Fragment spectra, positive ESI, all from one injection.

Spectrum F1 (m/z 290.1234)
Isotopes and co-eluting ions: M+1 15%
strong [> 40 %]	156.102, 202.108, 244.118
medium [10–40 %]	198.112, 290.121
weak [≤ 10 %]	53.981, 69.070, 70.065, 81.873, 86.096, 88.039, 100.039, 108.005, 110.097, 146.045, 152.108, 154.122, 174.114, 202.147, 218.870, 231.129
Level 3: related to the [M+H]+ ion of a known compound, CC(=O)OCC(NC(CC(C)C)C(=O)O)C(=O)O, with +CO (+27.9949 Da). Likely C12H19NO7, observed as [M+H]+. The formula is firmer than the structure. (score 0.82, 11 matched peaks). Retention time: 244 s. CE 32.
Assigned peaks: 69.070 C5H9+ | 86.096 C5H12N+ | 88.039 C3H6NO2+ | 100.039 C4H6NO2+ | 110.097 C7H12N+ | 146.045 C5H8NO4+ | 156.102 C8H14NO2+ | 174.114 C8H16NO3+ | 198.112 C10H16NO3+ | 202.108 C9H16NO4+ | 244.118 C11H18NO5+ | 290.121 C12H20NO7+ precursor

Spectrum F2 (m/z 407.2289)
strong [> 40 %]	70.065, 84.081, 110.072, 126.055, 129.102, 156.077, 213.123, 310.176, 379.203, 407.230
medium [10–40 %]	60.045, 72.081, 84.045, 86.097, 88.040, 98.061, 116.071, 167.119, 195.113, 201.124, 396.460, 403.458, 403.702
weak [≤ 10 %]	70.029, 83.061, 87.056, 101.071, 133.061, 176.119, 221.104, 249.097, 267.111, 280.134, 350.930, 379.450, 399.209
C20H31N4O5+; most likely C20H30N4O5 as [M+H]+. No structure assigned. Retention time: 244 s. CE 32.
Possible structures for C20H30N4O5 [M+H]+ (probability): O=C(O)C1CCCN1C(=O)C1CCCN1C(=O)C1CCCN1C(=O)C1CCCN1 (in silico): 18% | O=C(OC(=O)C1CCCN1C(=O)C1CCCN1)C1CCCN1C(=O)C1CCCN1: 5% | other: 77%
Assigned peaks: 60.045 C2H6NO+ | 70.029 C3H4NO+ | 70.065 C4H8N+ | 72.081 C4H10N+ | 83.061 C4H7N2+ | 84.045 C4H6NO+ | 84.081 C5H10N+ | 86.097 C5H12N+ | 87.056 C3H7N2O+ | 88.040 C3H6NO2+ | 98.061 C5H8NO+ | 101.071 C4H9N2O+ | 110.072 C5H8N3+ | 116.071 C5H10NO2+ | 126.055 C6H8NO2+ | 129.102 C6H13N2O+ | 133.061 C4H9N2O3+ | 156.077 C6H10N3O2+ | 167.119 C9H15N2O+ | 176.119 C10H14N3+ | 195.113 C10H15N2O2+ | 201.124 C9H17N2O3+ | 213.123 C10H17N2O3+ | 221.104 C10H13N4O2+ | 280.134 C18H18NO2+ | 310.176 C15H24N3O4+ | 407.230 C20H31N4O5+ precursor

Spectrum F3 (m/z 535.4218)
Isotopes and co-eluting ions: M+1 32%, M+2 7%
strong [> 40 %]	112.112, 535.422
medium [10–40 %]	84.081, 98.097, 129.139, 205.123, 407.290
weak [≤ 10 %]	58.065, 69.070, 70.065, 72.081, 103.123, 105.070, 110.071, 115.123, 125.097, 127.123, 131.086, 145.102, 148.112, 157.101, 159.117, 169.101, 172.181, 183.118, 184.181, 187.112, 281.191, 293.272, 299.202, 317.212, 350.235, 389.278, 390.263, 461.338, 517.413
Ion formula probably C30H55N4O4+. Retention time: 247 s. CE 32.
Assigned peaks: 58.065 C3H8N+ | 69.070 C5H9+ | 72.081 C4H10N+ | 84.081 C5H10N+ | 98.097 C6H12N+ | 103.123 C5H15N2+ | 112.112 C7H14N+ | 115.123 C6H15N2+ | 125.097 C8H13O+ | 127.123 C7H15N2+ | 129.139 C7H17N2+ | 131.086 C10H11+ | 145.102 C11H13+ | 148.112 C10H14N+ | 159.117 C12H15+ | 169.101 C13H13+ | 172.181 C9H22N3+ | 184.181 C10H22N3+ | 187.112 C13H15O+ | 205.123 C13H17O2+ | 317.212 C20H29O3+ | 407.290 C23H39N2O4+ | 461.338 C27H45N2O4+ | 517.413 C30H53N4O3+ | 535.422 C30H55N4O4+ precursor

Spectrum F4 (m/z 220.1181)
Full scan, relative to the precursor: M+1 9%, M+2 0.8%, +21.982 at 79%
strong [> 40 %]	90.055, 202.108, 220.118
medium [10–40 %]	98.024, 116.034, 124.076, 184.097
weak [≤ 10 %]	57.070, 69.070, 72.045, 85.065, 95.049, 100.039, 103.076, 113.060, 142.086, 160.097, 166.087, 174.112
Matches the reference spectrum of pantothenic acid. Formula C9H17NO5, ion [M+H]+, structure CC(C)(CO)C(O)C(=O)NCCC(=O)O. Retention time: 250 s. CE 32.
Assigned peaks: 57.070 C4H9+ | 69.070 C5H9+ | 72.045 C3H6NO+ | 85.065 C5H9O+ | 90.055 C3H8NO2+ | 95.049 C6H7O+ | 98.024 C4H4NO2+ | 100.039 C4H6NO2+ | 103.076 C5H11O2+ (*C(O)C(C)(C)CO) | 113.060 C6H9O2+ | 116.034 C4H6NO3+ (*C(=O)NCCC(=O)O) | 124.076 C7H10NO+ | 142.086 C7H12NO2+ | 160.097 C7H14NO3+ (*CNC(=O)C(O)C(C)(C)CO) | 166.087 C9H12NO2+ | 174.112 C8H16NO3+ | 184.097 C9H14NO3+ | 202.108 C9H16NO4+ | 220.118 C9H18NO5+ precursor

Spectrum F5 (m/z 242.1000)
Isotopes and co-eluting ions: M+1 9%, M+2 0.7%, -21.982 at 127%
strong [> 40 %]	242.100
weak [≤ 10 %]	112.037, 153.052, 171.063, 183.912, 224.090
The ion is C9H17NNaO5+. Retention time: 250 s. CE 32.
Assigned peaks: 112.037 C3H7NNaO2+ | 153.052 C6H10NaO3+ | 171.063 C6H12NaO4+ | 224.090 C9H15NNaO4+ | 242.100 C9H17NNaO5+ precursor

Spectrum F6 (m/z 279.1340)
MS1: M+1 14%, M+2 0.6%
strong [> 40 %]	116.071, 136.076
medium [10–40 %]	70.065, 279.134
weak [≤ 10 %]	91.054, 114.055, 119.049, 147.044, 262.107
C14H18N2O4, seen as [M+H]+. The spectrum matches tyrosyl-proline, NC(Cc1ccc(O)cc1)C(=O)N1CCCC1C(=O)O (MSI level 2). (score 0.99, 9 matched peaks). Retention time: 251 s. CE 32.
Assigned peaks: 70.065 C4H8N+ pyrrolinium (proline/pyrrolidine immonium) | 91.054 C7H7+ benzyl/tropylium | 114.055 C5H8NO2+ (*N1CCCC1C(=O)O) | 116.071 C5H10NO2+ (*N1CCCC1C(=O)O) | 119.049 C8H7O+ | 136.076 C8H10NO+ tyrosine immonium | 147.044 C9H7O2+ | 262.107 C14H16NO4+ | 279.134 C14H19N2O4+ precursor

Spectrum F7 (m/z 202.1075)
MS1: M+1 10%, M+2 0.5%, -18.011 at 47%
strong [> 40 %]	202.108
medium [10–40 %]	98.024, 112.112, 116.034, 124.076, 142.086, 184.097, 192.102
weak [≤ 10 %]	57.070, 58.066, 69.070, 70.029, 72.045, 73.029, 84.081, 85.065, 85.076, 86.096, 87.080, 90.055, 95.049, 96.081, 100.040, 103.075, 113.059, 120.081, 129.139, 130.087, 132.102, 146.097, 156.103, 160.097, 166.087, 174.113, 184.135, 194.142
The ion is C9H16NO4+. Retention time: 251 s. CE 32.
Assigned peaks: 57.070 C4H9+ | 69.070 C5H9+ | 70.029 C3H4NO+ | 72.045 C3H6NO+ | 73.029 C3H5O2+ | 84.081 C5H10N+ | 85.065 C5H9O+ | 86.096 C5H12N+ | 87.080 C5H11O+ | 90.055 C3H8NO2+ | 95.049 C6H7O+ | 98.024 C4H4NO2+ | 100.040 C4H6NO2+ | 103.075 C5H11O2+ | 112.112 C7H14N+ | 113.059 C6H9O2+ | 116.034 C4H6NO3+ | 120.081 C8H10N+ | 124.076 C7H10NO+ | 130.087 C6H12NO2+ | 132.102 C6H14NO2+ | 142.086 C7H12NO2+ | 156.103 C8H14NO2+ | 160.097 C7H14NO3+ | 166.087 C9H12NO2+ | 174.113 C8H16NO3+ | 184.097 C9H14NO3+ | 202.108 C9H16NO4+ precursor

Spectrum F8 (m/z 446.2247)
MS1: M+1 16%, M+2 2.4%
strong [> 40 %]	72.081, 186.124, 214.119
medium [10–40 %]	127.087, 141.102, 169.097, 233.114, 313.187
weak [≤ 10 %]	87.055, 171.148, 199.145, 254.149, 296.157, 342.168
C18H32N5O8+; most likely C18H31N5O8 as [M+H]+. No structure assigned. Retention time: 251 s. CE 32.
Possible structures for C18H31N5O8 [M+H]+ (probability): CC(C)C(NC(=O)C(N)CC(N)=O)C(=O)NC(C(=O)NC(CC(=O)O)C(=O)O)C(C)C (in silico): 16% | other: 84%
Assigned peaks: 72.081 C4H10N+ | 127.087 C6H11N2O+ | 141.102 C7H13N2O+ | 169.097 C8H13N2O2+ | 186.124 C8H16N3O2+ | 214.119 C9H16N3O3+ | 233.114 C9H17N2O5+

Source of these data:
Source: Homo sapiens
MS platform: Thermo Q Exactive HF-X Orbitrap
Sample metadata: clinical group: low semen quality; birth outcome: Live birth; material: seminal plasma; seminal quality: LSQ; chromatography: Reversed phase; Acquity UPLC HSS T3 C18 (100 x 2.1mm, 1.8um)
Study: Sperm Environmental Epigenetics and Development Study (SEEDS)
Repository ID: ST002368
